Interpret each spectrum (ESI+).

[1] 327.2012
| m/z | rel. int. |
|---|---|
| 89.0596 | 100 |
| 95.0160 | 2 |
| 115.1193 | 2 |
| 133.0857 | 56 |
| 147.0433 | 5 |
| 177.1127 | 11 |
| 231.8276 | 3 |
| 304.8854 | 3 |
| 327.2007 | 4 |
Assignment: Best structure, with high confidence: heptaethylene glycol, OCCOCCOCCOCCOCCOCCOCCO (C14H30O8, [M+H]+). Class: Organooxygen compounds. Retention 107 s.
Peak assignments: 89.0596: C4H9O2+ (*CCOCCO) | 133.0857: C6H13O3+ (*CCOCCOCCO) | 147.0433: C9H7O2+ loss of C5H24O6 | 177.1127: C8H17O4+ (*CCOCCOCCOCCO) | 327.2007: precursor
Possible structures for C14H30O8 [M+H]+ (probability): heptaethylene glycol, OCCOCCOCCOCCOCCOCCOCCO, p=96% | not listed, p=4%

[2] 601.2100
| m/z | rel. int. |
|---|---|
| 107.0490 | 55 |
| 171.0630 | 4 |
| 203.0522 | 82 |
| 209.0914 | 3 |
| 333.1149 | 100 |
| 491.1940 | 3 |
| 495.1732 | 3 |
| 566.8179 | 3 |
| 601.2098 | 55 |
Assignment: C25H38NaO15+; most likely C25H38O15 as [M+Na]+. No structure assigned. Class: Organooxygen compounds. Retention 110 s.
Peak assignments: 107.0490: C7H7O+ | 171.0630: C6H12NaO4+ | 203.0522: C6H12NaO6+ | 333.1149: C12H22NaO9+ | 601.2098: precursor
Possible structures for C25H38O15 [M+Na]+ (probability): CCC(C)(OC1OC(CO)C(O)C(O)C1O)C(O)C(=O)OCc1ccc(OC2OC(CO)C(O)C(O)C2O)cc1 (in silico), p=11% | CCC(C)(O)C(OC1OC(CO)C(O)C(O)C1O)C(=O)OCc1ccc(OC2OC(CO)C(O)C(O)C2O)cc1 (in silico), p=3% | not listed, p=86%

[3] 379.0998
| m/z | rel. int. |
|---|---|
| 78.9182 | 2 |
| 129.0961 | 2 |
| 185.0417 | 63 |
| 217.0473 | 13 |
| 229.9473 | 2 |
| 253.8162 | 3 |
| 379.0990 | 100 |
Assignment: C16H20NaO9+; most likely C16H20O9 as [M+Na]+. No structure assigned. Retention 112 s.
Peak assignments: 185.0417: C6H10NaO5+ loss of C10H10O4 | 217.0473: C10H10NaO4+ loss of C6H10O5 | 379.0990: precursor
Possible structures for C16H20O9 [M+Na]+ (probability): Feruloyl Hexoside, COc1cc(C=CC(=O)OC2OC(CO)C(O)C(O)C2O)ccc1O, p=7% | COc1cc(C=CC(=O)O)ccc1OC1OC(CO)C(O)C(O)C1O, p=7% | COc1ccc(C=CC(=O)OC2OC(CO)C(O)C(O)C2O)cc1O, p=3% | not listed, p=83%

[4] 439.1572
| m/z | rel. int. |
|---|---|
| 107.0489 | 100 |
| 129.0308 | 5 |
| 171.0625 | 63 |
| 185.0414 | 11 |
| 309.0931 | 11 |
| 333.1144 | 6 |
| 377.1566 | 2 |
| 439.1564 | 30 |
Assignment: C19H28NaO10+; most likely C19H28O10 as [M+Na]+. No structure assigned. Class: Organooxygen compounds. Retention 112 s.
Peak assignments: 107.0489: C7H7O+ | 129.0308: C7H6NaO+ | 171.0625: C6H12NaO4+ | 185.0414: C6H10NaO5+ | 309.0931: C13H18NaO7+ loss of C6H10O3 | 333.1144: C12H22NaO9+ loss of C7H6O | 439.1564: precursor
Possible structures for C19H28O10 [M+Na]+ (probability): CCC(C)(O)C(O)C(=O)OCc1ccc(OC2OC(CO)C(O)C(O)C2O)cc1, p=30% | CCC(O)(C(=O)OCc1ccc(OC2OC(CO)C(O)C(O)C2O)cc1)C(C)O (in silico), p=3% | not listed, p=67%

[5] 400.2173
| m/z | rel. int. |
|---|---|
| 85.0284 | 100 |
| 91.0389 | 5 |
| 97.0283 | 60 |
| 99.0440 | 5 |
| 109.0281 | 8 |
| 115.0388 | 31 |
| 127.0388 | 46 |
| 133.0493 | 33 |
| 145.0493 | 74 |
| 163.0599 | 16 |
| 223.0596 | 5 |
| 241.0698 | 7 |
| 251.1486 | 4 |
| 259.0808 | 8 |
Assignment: C16H34NO10+; most likely C16H30O10 as [M+NH4]+. No structure assigned. Class: Fatty Acyls. Retention 117 s.
Peak assignments: 85.0284: C4H5O2+ | 91.0389: C3H7O3+ | 97.0283: C5H5O2+ | 99.0440: C5H7O2+ | 109.0281: C6H5O2+ | 115.0388: C5H7O3+ | 127.0388: C6H7O3+ | 133.0493: C5H9O4+ | 145.0493: C6H9O4+ | 163.0599: C6H11O5+ | 251.1486: C11H23O6+ loss of C5H11NO4
Possible structures for C16H30O10 [M+NH4]+ (probability): CC(C)CCOC1OC(COC2OCC(O)C(O)C2O)C(O)C(O)C1O, p=13% | CCCCCOC1OC(COC2OCC(O)C(O)C2O)C(O)C(O)C1O (in silico), p=7% | not listed, p=80%

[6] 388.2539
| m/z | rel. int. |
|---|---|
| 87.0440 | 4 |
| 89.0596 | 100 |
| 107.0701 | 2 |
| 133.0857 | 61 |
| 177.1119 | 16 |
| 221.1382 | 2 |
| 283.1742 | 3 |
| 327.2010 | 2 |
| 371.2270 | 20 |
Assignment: Best structure, with high confidence: Octaethylene glycol, OCCOCCOCCOCCOCCOCCOCCOCCO (C16H34O9, [M+NH4]+). Class: Organooxygen compounds. Retention 117 s.
Peak assignments: 87.0440: C4H7O2+ | 89.0596: C4H9O2+ (*CCOCCO) | 133.0857: C6H13O3+ (*CCOCCOCCO) | 177.1119: C8H17O4+ (*CCOCCOCCOCCO) | 371.2270: C16H35O9+ loss of NH3
Possible structures for C16H34O9 [M+NH4]+ (probability): Octaethylene glycol, OCCOCCOCCOCCOCCOCCOCCOCCO, p=91% | not listed, p=9%

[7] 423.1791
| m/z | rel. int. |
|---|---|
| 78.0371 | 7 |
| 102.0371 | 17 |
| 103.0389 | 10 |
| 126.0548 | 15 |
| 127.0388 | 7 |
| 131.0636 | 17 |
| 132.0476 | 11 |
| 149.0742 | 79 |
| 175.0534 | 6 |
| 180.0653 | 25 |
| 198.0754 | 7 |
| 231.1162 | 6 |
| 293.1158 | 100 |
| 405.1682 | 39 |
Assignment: C17H31N2O8S+; most likely C17H30N2O8S as [M+H]+. No structure assigned. Retention 118 s.
Peak assignments: 78.0371: C2H8NS+ | 102.0371: C4H8NS+ | 103.0389: C4H7O3+ | 126.0548: C6H8NO2+ | 127.0388: C6H7O3+ | 131.0636: C5H11N2S+ | 132.0476: C5H10NOS+ | 149.0742: C5H13N2OS+ | 180.0653: C9H10NO3+ | 198.0754: C9H12NO4+ | 231.1162: C10H19N2O2S+ loss of C7H12O6 | 293.1158: C11H21N2O5S+ loss of C6H10O3 | 405.1682: C17H29N2O7S+ loss of H2O
Possible structures for C17H30N2O8S [M+H]+ (probability): CC(C)(CO)C(O)C(=O)NCCC(=O)NCCSC(=O)CC(O)CCC(=O)O, p=11% | CC(O)(CC(=O)O)CC(=O)SCCNC(=O)CCNC(=O)C(O)C(C)(C)CO (in silico), p=5% | not listed, p=84%

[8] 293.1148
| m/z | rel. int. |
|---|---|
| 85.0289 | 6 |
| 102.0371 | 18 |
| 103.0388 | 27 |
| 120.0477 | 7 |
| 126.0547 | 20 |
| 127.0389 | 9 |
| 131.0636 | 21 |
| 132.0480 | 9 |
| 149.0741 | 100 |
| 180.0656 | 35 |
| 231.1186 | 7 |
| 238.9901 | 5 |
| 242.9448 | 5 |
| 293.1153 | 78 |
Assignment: Composition C11H21N2O5S+; not identified further. Retention 118 s.
Peak assignments: 85.0289: C4H5O2+ | 102.0371: C4H8NS+ loss of C7H13NO5 | 103.0388: C4H7O3+ loss of C7H14N2O2S | 120.0477: C4H10NOS+ loss of C7H11NO4 | 126.0547: C6H8NO2+ loss of C5H13NO3S | 127.0389: C6H7O3+ loss of C5H14N2O2S | 131.0636: C5H11N2S+ loss of C6H10O5 | 132.0480: C5H10NOS+ loss of C6H11NO4 | 149.0741: C5H13N2OS+ loss of C6H8O4 | 180.0656: C9H10NO3+ loss of C2H11NO2S | 293.1153: precursor

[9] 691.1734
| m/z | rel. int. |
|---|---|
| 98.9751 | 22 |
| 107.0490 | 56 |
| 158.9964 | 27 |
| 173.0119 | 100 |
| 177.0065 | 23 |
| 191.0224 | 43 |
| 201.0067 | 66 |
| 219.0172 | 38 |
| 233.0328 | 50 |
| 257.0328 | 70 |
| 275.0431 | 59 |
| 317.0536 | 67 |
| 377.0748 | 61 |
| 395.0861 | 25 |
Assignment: No annotation. Retention 124 s.

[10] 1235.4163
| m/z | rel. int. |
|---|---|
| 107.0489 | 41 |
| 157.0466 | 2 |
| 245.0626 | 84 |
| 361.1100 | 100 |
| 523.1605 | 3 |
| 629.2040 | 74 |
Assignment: Unassigned. Retention 125 s.

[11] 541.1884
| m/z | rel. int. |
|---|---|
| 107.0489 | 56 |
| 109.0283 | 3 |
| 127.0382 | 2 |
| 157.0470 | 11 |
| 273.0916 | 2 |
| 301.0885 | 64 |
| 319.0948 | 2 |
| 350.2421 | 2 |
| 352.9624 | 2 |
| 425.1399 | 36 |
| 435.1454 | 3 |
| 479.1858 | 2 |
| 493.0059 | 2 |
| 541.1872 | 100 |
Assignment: C23H34NaO13+; most likely C23H34O13 as [M+Na]+. No structure assigned. Retention 127 s.
Peak assignments: 107.0489: C7H7O+ | 109.0283: C6H5O2+ | 157.0470: C5H10NaO4+ | 301.0885: C11H18NaO8+ | 425.1399: C18H26NaO10+ loss of C5H8O3 | 435.1454: C16H28NaO12+ loss of C7H6O | 541.1872: precursor

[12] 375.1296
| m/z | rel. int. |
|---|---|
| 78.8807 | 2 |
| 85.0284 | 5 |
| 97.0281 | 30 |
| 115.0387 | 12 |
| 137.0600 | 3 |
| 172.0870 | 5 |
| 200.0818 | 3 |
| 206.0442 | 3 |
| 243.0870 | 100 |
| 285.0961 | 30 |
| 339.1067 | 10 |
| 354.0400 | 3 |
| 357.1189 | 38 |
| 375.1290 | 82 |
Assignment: C17H19N4O6+; most likely C17H18N4O6 as [M+H]+. No structure assigned. Class: Pteridines and derivatives. Retention 129 s.
Peak assignments: 85.0284: C4H5O2+ | 97.0281: C5H5O2+ | 115.0387: C5H7O3+ | 172.0870: C10H10N3+ | 243.0870: C12H11N4O2+ loss of C5H8O4 | 285.0961: C11H15N3O6+• | 357.1189: C17H17N4O5+ loss of H2O | 375.1290: precursor
Possible structures for C17H18N4O6 [M+H]+ (probability): Cc1cc2nc3c(=O)[nH]c(=O)nc-3n(CC(O)C(O)C(=O)CO)c2cc1C, p=30% | Cc1cc2nc3c(=O)[nH]c(=O)nc-3n(CC3OC(O)C(O)C3O)c2cc1C, p=12% | not listed, p=58%

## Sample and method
Sample origin: Cucumis melo and Bacillus subtilis
Acquired on: Q Exactive
Preparation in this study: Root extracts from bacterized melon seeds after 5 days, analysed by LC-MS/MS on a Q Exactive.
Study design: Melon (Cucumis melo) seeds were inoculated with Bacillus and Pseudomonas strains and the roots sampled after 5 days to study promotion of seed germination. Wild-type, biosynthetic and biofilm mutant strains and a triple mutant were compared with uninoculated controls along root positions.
Material: seed root
Time: 5 days
Setting: root position: extremo
Genotype: pps knockout
Study: Bacterized roots 3
MassIVE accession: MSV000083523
